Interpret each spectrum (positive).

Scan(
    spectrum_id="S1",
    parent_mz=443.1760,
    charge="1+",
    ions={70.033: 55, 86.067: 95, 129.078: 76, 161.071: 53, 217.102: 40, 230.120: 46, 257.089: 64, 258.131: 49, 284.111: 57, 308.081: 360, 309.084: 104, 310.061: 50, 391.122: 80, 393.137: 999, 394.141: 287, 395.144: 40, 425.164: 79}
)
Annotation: Formula C20H20F2N8O2 ([M+H]+), rings plus double bonds: 14. No structure assigned. Elutes at 149 s.
Peak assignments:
  m/z 425.164 C20H19F2N8O+ (H2O lost)
  m/z 393.137 C19H15F2N8+ (CH6O2 lost)
  m/z 391.122 C19H13F2N8+ (CH8O2 lost)
  m/z 308.081 C15H9FN6O+•
  m/z 230.120 C9H14F2N5+
  m/z 129.078 C4H9N4O+

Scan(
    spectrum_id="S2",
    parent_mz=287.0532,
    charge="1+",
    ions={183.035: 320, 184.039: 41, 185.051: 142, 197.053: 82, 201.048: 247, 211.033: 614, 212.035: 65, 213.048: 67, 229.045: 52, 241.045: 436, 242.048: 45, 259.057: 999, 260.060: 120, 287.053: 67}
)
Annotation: C8H11ClF3N4O2+ fits the precursor and fragments; [M+H]+ of C8H10ClF3N4O2. Structure not assigned. Elutes at 188 s.
Peak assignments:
  m/z 287.053 C8H11ClF3N4O2+ precursor
  m/z 259.057 C7H11ClF3N4O+ (CO lost)
  m/z 241.045 C7H9ClF3N4+ (CH2O2 lost)
  m/z 197.053 C6H8F3N2O2+ (C2H3ClN2 lost)
  m/z 185.051 C8H7F2N2O+ (H4ClFN2O lost)

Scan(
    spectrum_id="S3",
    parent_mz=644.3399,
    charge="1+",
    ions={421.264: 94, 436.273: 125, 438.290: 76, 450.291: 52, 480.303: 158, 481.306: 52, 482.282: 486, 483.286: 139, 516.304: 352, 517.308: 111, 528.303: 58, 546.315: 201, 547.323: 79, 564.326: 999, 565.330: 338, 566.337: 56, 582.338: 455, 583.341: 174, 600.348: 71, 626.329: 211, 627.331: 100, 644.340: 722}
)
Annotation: Best formula C32H43F2N7O5 as [M+H]+; not identified further. Elutes at 194 s.
Peak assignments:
  m/z 644.340 C32H44F2N7O5+ precursor
  m/z 626.329 C32H42F2N7O4+ (H2O lost)
  m/z 600.348 C31H44F2N7O3+ (CO2 lost)
  m/z 528.303 C30H40F2N3O3+ (C2H4N4O2 lost)
  m/z 516.304 C29H40F2N3O3+ (C3H4N4O2 lost)

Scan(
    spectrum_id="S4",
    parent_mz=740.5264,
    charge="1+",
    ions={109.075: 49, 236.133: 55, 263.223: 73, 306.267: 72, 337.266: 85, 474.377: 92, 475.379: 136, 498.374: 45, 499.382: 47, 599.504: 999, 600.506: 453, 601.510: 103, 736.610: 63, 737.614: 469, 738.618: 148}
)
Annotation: Level 3: PE 36:4 | C41H74NO8P | [M+H]+. Elutes at 560 s.
Peak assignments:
  m/z 599.504 C39H67O4+ (C2H8NO4P lost)
  m/z 475.379 C30H51O4+
  m/z 263.223 C14H31O4+

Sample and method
Sample origin: Cortinarius anomalovelatus
Mass spectrometer: impact HD
Material: mushroom fruiting body tissue
Setting: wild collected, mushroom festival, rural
Extract: methanol
Study: Mount Pisgah Mushrooms 2019 Samples
Accession: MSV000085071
